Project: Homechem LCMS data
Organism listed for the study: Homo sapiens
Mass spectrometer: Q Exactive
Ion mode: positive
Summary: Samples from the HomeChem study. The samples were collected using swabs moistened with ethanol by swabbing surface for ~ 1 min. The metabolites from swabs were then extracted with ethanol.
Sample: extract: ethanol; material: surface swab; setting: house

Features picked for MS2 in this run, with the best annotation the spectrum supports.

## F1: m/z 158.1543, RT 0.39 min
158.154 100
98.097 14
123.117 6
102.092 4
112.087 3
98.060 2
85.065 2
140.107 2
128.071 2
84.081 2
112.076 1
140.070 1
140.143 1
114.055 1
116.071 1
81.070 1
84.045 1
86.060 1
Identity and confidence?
C9H20NO+; most likely C9H19NO as [M+H]+. No structure assigned.
Assigned peaks: 81.070 C6H9+ (loss of C3H11NO); 84.081 C5H10N+ (loss of C4H10O); 85.065 C5H9O+ (loss of C4H11N); 86.060 C4H8NO+ (loss of C5H12); 98.097 C6H12N+ (loss of C3H8O); 102.092 C5H12NO+ (loss of C4H8); 123.117 C9H15+ (loss of H2O + NH3); 140.143 C9H18N+ (loss of H2O); 158.154 C9H20NO+ (precursor)

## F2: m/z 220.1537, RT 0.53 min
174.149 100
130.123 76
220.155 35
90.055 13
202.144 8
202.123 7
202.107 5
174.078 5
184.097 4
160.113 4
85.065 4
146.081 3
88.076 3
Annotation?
Level 3: related to the [M+H]+ ion of Bicine, O=C(O)CN(CCO)CCO, with +C4H8 (+56.0626 Da). Likely C10H21NO4, observed as [M+H]+. The formula is firmer than the structure.
Assigned peaks: 88.076 C4H10NO+ (loss of C6H12O3); 130.123 C7H16NO+ (loss of C3H6O3); 146.081 C6H12NO3+ (loss of C4H10O); 174.149 C9H20NO2+ (loss of CH2O2); 202.144 C10H20NO3+ (loss of H2O); 220.155 C10H22NO4+ (precursor)

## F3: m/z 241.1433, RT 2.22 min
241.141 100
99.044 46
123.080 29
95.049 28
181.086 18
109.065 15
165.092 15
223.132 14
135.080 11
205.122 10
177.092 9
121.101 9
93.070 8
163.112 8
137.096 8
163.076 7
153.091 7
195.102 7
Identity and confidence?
Not annotated.

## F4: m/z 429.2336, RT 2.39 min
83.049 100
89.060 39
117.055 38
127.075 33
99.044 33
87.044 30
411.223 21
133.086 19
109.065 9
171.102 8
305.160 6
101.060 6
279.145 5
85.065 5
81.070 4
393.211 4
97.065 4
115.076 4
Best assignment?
C18H37O11+; most likely C18H36O11 as [M+H]+. No structure assigned.
Assigned peaks: 81.070 C6H9+; 83.049 C5H7O+; 85.065 C5H9O+; 87.044 C4H7O2+; 89.060 C4H9O2+; 99.044 C5H7O2+; 101.060 C5H9O2+; 109.065 C7H9O+; 117.055 C5H9O3+; 127.075 C7H11O2+; 133.086 C6H13O3+; 171.102 C9H15O3+; 279.145 C12H23O7+ (loss of C6H14O4); 411.223 C18H35O10+ (loss of H2O)

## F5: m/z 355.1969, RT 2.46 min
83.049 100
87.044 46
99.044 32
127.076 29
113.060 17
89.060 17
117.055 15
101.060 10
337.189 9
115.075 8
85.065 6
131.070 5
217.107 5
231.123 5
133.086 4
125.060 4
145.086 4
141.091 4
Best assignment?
Tentative composition C15H31O9+. This ion alone may not settle the call.
Assigned peaks: 83.049 C5H7O+; 85.065 C5H9O+; 87.044 C4H7O2+; 89.060 C4H9O2+; 99.044 C5H7O2+; 101.060 C5H9O2+; 113.060 C6H9O2+; 115.075 C6H11O2+; 117.055 C5H9O3+; 125.060 C7H9O2+; 127.076 C7H11O2+; 131.070 C6H11O3+; 133.086 C6H13O3+; 145.086 C7H13O3+

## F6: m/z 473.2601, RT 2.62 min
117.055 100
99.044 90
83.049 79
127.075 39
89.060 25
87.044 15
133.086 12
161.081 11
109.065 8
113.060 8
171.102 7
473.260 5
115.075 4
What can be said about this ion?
Tentative composition C20H41O12+.
Assigned peaks: 83.049 C5H7O+; 87.044 C4H7O2+; 89.060 C4H9O2+; 99.044 C5H7O2+; 109.065 C7H9O+; 113.060 C6H9O2+; 117.055 C5H9O3+; 127.075 C7H11O2+; 133.086 C6H13O3+; 161.081 C7H13O4+; 171.102 C9H15O3+; 473.260 C20H41O12+ (precursor)

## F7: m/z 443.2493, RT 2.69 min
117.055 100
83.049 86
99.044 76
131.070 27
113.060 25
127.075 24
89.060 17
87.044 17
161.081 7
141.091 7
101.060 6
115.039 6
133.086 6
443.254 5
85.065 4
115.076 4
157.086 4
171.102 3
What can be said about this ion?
Tentative composition C19H39O11+.
Assigned peaks: 83.049 C5H7O+; 85.065 C5H9O+; 87.044 C4H7O2+; 89.060 C4H9O2+; 99.044 C5H7O2+; 101.060 C5H9O2+; 113.060 C6H9O2+; 115.039 C5H7O3+; 115.076 C6H11O2+; 117.055 C5H9O3+; 127.075 C7H11O2+; 131.070 C6H11O3+; 133.086 C6H13O3+; 141.091 C8H13O2+; 161.081 C7H13O4+; 443.254 C19H39O11+ (precursor)
Structure candidates for C19H38O11 [M+H]+, most likely first: 0.11 O=C(O)CCOCCOCCOCCOCCOCCOCCOCCOCCO; 0.89 something else

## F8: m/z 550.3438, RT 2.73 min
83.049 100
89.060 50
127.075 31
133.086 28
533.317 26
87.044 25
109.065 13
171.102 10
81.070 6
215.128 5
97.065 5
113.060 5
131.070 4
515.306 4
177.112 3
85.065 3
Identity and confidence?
C23H52NO13+; most likely C23H48O13 as [M+NH4]+. No structure assigned.
Assigned peaks: 81.070 C6H9+; 83.049 C5H7O+; 87.044 C4H7O2+; 89.060 C4H9O2+; 97.065 C6H9O+; 109.065 C7H9O+; 113.060 C6H9O2+; 127.075 C7H11O2+; 131.070 C6H11O3+; 133.086 C6H13O3+; 171.102 C9H15O3+; 215.128 C11H19O4+; 515.306 C23H47O12+ (loss of H2O + NH3); 533.317 C23H49O13+ (loss of NH3)
Structure candidates for C23H48O13 [M+NH4]+, most likely first: 0.08 OCCOCCOCCOCCOCCOCC(O)COCCOCCOCCOCCOCCO (in silico); 0.06 OCCOCCOCCOCCOCCOCC(O)CC(O)COCCOCCOCCOCCO (in silico); 0.86 something else

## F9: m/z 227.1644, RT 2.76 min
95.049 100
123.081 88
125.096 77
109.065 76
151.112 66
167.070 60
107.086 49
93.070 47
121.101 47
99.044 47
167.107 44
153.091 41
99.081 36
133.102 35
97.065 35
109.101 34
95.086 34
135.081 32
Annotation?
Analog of 5-Dodecanolide (CCCCCCCC1CCCC(=O)O1); mass difference +27.9949, +CO. That gives C13H22O3 ([M+H]+). The scaffold is a hypothesis.
Assigned peaks: 93.070 C7H9+ (loss of C6H14O3); 95.049 C6H7O+ (loss of C7H16O2); 95.086 C7H11+ (loss of C6H12O3); 97.065 C6H9O+ (loss of C7H14O2); 99.081 C6H11O+ (loss of C7H12O2); 107.086 C8H11+ (loss of C5H12O3); 109.065 C7H9O+ (loss of C6H14O2); 109.101 C8H13+ (loss of C5H10O3); 121.101 C9H13+ (loss of C4H10O3); 123.081 C8H11O+ (loss of C5H12O2); 125.096 C8H13O+ (loss of C5H10O2); 151.112 C10H15O+ (loss of C3H8O2); 153.091 C9H13O2+ (loss of C4H10O); 167.107 C10H15O2+ (loss of C3H8O)

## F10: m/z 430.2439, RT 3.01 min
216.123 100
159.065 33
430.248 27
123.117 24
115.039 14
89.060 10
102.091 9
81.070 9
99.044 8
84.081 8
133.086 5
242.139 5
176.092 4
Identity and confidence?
Ion formula C21H36NO8+; adduct and structure open.
Assigned peaks: 81.070 C6H9+; 84.081 C5H10N+; 89.060 C4H9O2+; 99.044 C5H7O2+; 102.091 C5H12NO+; 115.039 C5H7O3+; 123.117 C9H15+; 133.086 C6H13O3+; 159.065 C7H11O4+; 176.092 C7H14NO4+; 216.123 C10H18NO4+; 242.139 C12H20NO4+ (loss of C9H16O4); 430.248 C21H36NO8+ (precursor)

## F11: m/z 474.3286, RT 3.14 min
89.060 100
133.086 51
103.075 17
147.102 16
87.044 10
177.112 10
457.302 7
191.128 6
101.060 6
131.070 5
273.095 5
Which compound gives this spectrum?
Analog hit: undecaethylene glycol | OCCOCCOCCOCCOCCOCCOCCOCCOCCOCCOCCO | [M+NH4]+ | delta -46.0055 | -CH2O2. Ion C21H48NO10+, neutral C21H44O10. The scaffold is a hypothesis.
Assigned peaks: 87.044 C4H7O2+; 89.060 C4H9O2+; 131.070 C6H11O3+; 133.086 C6H13O3+; 177.112 C8H17O4+; 457.302 C21H45O10+ (loss of NH3)

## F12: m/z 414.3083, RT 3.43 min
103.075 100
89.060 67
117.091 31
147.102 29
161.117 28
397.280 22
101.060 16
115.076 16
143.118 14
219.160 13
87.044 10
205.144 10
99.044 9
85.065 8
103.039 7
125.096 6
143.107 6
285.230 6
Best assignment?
C19H44NO8+; most likely C19H40O8 as [M+NH4]+. No structure assigned. Likely class: Organooxygen compounds.
Assigned peaks: 85.065 C5H9O+; 87.044 C4H7O2+; 89.060 C4H9O2+; 99.044 C5H7O2+; 101.060 C5H9O2+; 103.039 C4H7O3+; 103.075 C5H11O2+; 115.076 C6H11O2+; 117.091 C6H13O2+; 125.096 C8H13O+; 143.107 C8H15O2+; 147.102 C7H15O3+; 161.117 C8H17O3+; 205.144 C10H21O4+; 219.160 C11H23O4+ (loss of C8H21NO4); 397.280 C19H41O8+ (loss of NH3)

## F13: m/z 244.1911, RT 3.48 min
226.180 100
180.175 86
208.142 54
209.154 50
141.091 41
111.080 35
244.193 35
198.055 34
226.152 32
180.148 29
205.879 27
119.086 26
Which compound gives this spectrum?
Ion formula C13H26NO3+; adduct and structure open.
Assigned peaks: 111.080 C7H11O+ (loss of C6H15NO2); 119.086 C9H11+ (loss of C4H15NO3); 141.091 C8H13O2+ (loss of C5H13NO); 180.175 C12H22N+ (loss of CH2O2 + H2O); 209.154 C13H21O2+ (loss of H2O + NH3); 226.180 C13H24NO2+ (loss of H2O); 244.193 C13H26NO3+ (precursor)

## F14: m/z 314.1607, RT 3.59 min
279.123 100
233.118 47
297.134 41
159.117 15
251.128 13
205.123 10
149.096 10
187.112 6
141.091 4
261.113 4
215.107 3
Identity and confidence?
Level 3: related to the [M+NH4]+ ion of Ambrosic acid, C=C(C(=O)O)C1CC2(C)C(=O)CCC23OC1CC3C, with +O2 (+31.9898 Da). Formula C15H20O6, [M+NH4]+. Treat the relationship as a lead only.
Assigned peaks: 149.096 C10H13O+ (loss of C5H11NO5); 159.117 C12H15+ (loss of C3H9NO6); 187.112 C13H15O+ (loss of C2H9NO5); 205.123 C13H17O2+ (loss of C2H7NO4); 215.107 C14H15O2+ (loss of CH9NO4); 233.118 C14H17O3+ (loss of CH7NO3); 251.128 C14H19O4+ (loss of CH5NO2); 261.113 C15H17O4+ (loss of 2 H2O + NH3); 279.123 C15H19O5+ (loss of H2O + NH3); 297.134 C15H21O6+ (loss of NH3)

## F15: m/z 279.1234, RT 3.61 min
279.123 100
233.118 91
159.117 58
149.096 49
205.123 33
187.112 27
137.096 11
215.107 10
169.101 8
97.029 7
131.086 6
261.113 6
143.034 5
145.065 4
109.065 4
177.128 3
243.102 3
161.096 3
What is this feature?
Level 3: related to the [M+H]+ ion of 8,9-epoxy-14-oxo-germacra-1,10E,4,5Z,7,11-trienolide, C=C1C(=O)OC2C=C(C)CCC=C(C=O)C3OC3C12, with +H2O (+18.0106 Da). That gives C15H19O5+. Treat the relationship as a lead only. Possibly an in-source product of F14.
Assigned peaks: 131.086 C10H11+ (loss of C5H8O5); 149.096 C10H13O+ (loss of C5H6O4); 159.117 C12H15+ (loss of C3H4O5); 161.096 C11H13O+ (loss of C4H6O4); 169.101 C13H13+ (loss of C2H6O5); 177.128 C12H17O+ (loss of C3H2O4); 187.112 C13H15O+ (loss of C2H4O4); 205.123 C13H17O2+ (loss of C2H2O3); 215.107 C14H15O2+ (loss of CH2O2 + H2O); 233.118 C14H17O3+ (loss of CH2O2); 243.102 C15H15O3+ (loss of 2 H2O); 261.113 C15H17O4+ (loss of H2O); 279.123 C15H19O5+ (precursor)

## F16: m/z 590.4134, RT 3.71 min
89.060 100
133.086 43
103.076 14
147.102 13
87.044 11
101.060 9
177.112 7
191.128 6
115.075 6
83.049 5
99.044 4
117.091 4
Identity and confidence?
C27H60NO12+; most likely C27H56O12 as [M+NH4]+. No structure assigned.
Assigned peaks: 83.049 C5H7O+; 87.044 C4H7O2+; 89.060 C4H9O2+; 101.060 C5H9O2+; 103.076 C5H11O2+; 115.075 C6H11O2+; 133.086 C6H13O3+; 147.102 C7H15O3+; 177.112 C8H17O4+; 191.128 C9H19O4+

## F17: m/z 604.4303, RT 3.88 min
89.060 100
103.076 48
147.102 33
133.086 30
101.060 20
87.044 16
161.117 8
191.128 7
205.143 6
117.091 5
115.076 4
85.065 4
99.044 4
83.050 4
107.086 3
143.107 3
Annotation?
C28H62NO12+; most likely C28H58O12 as [M+NH4]+. No structure assigned.
Assigned peaks: 85.065 C5H9O+; 87.044 C4H7O2+; 89.060 C4H9O2+; 101.060 C5H9O2+; 103.076 C5H11O2+; 115.076 C6H11O2+; 117.091 C6H13O2+; 133.086 C6H13O3+; 147.102 C7H15O3+; 161.117 C8H17O3+; 191.128 C9H19O4+

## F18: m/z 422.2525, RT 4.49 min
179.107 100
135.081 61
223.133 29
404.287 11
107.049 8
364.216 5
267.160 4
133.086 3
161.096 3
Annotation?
C23H36NO6+; most likely C23H32O6 as [M+NH4]+. No structure assigned.
Assigned peaks: 107.049 C7H7O+; 135.081 C9H11O+; 179.107 C11H15O2+; 223.133 C13H19O3+ (loss of C10H17NO3); 267.160 C15H23O4+ (loss of C8H13NO2)
Structure candidates for C23H32O6 [M+NH4]+, most likely first: 0.18 CC(C)(c1ccc(OCCOCCO)cc1)c1ccc(OCCOCCO)cc1; 0.18 CC(C)(c1ccc(OCCO)cc1)c1ccc(OCCOCCOCCO)cc1 (in silico); 0.64 something else

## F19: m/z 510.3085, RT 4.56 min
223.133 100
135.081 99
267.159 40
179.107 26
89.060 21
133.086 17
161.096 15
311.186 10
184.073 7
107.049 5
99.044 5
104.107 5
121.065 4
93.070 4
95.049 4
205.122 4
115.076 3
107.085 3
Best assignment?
C27H44NO8+; most likely C27H40O8 as [M+NH4]+. No structure assigned. Likely class: Benzene and substituted derivatives.
Assigned peaks: 99.044 C5H7O2+; 107.049 C7H7O+; 121.065 C8H9O+; 135.081 C9H11O+; 161.096 C11H13O+; 179.107 C11H15O2+; 223.133 C13H19O3+; 267.159 C15H23O4+; 311.186 C17H27O5+ (loss of C10H17NO3)
Structure candidates for C27H40O8 [M+NH4]+, most likely first: 0.25 CC(C)(c1ccc(OCCOCCOCCO)cc1)c1ccc(OCCOCCOCCO)cc1; 0.08 CC(C)(c1ccc(OCCOCCO)cc1)c1ccc(OCCOCCOCCOCCO)cc1 (in silico); 0.04 CCC(c1ccc(OCCOCCOCCO)cc1)c1ccc(OCCOCCOCCO)cc1; 0.63 something else

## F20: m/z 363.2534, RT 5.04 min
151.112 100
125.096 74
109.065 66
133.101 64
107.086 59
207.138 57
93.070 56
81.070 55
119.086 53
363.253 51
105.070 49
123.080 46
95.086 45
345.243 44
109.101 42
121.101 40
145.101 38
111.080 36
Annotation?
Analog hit: a known compound | CC1=C(CCC(C)CC(=O)O)C2(C)CCCC(C)(C)C2C(=O)C1 | [M+H]+ | delta +42.0106 | +C2H2O. That gives C22H34O4 ([M+H]+). The formula is firmer than the structure.
Assigned peaks: 81.070 C6H9+; 93.070 C7H9+; 95.086 C7H11+; 105.070 C8H9+; 107.086 C8H11+; 109.065 C7H9O+; 109.101 C8H13+; 119.086 C9H11+; 121.101 C9H13+; 123.080 C8H11O+; 125.096 C8H13O+; 133.101 C10H13+; 145.101 C11H13+; 151.112 C10H15O+; 207.138 C13H19O2+ (loss of C9H16O2); 345.243 C22H33O3+ (loss of H2O); 363.253 C22H35O4+ (precursor)

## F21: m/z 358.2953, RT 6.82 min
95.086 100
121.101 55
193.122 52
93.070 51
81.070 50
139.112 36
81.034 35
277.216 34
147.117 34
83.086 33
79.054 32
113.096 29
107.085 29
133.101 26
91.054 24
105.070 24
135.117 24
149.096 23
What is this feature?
Ion formula C20H40NO4+; adduct and structure open.
Assigned peaks: 79.054 C6H7+; 81.034 C5H5O+; 81.070 C6H9+; 83.086 C6H11+; 91.054 C7H7+; 93.070 C7H9+; 95.086 C7H11+; 105.070 C8H9+; 107.085 C8H11+; 113.096 C7H13O+; 121.101 C9H13+; 133.101 C10H13+; 135.117 C10H15+; 139.112 C9H15O+; 147.117 C11H15+; 149.096 C10H13O+; 193.122 C12H17O2+ (loss of C8H23NO2); 277.216 C18H29O2+ (loss of C2H11NO2)

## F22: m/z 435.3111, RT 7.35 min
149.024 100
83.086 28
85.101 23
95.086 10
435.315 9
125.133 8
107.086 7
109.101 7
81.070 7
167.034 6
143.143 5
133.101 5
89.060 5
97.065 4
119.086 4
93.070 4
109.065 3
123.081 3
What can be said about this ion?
Tentative composition C26H43O5+. This ion alone may not settle the call.
Assigned peaks: 81.070 C6H9+; 83.086 C6H11+; 85.101 C6H13+; 95.086 C7H11+; 97.065 C6H9O+; 107.086 C8H11+; 109.101 C8H13+; 125.133 C9H17+; 133.101 C10H13+; 143.143 C9H19O+; 149.024 C8H5O3+; 167.034 C8H7O4+; 435.315 C26H43O5+ (precursor)
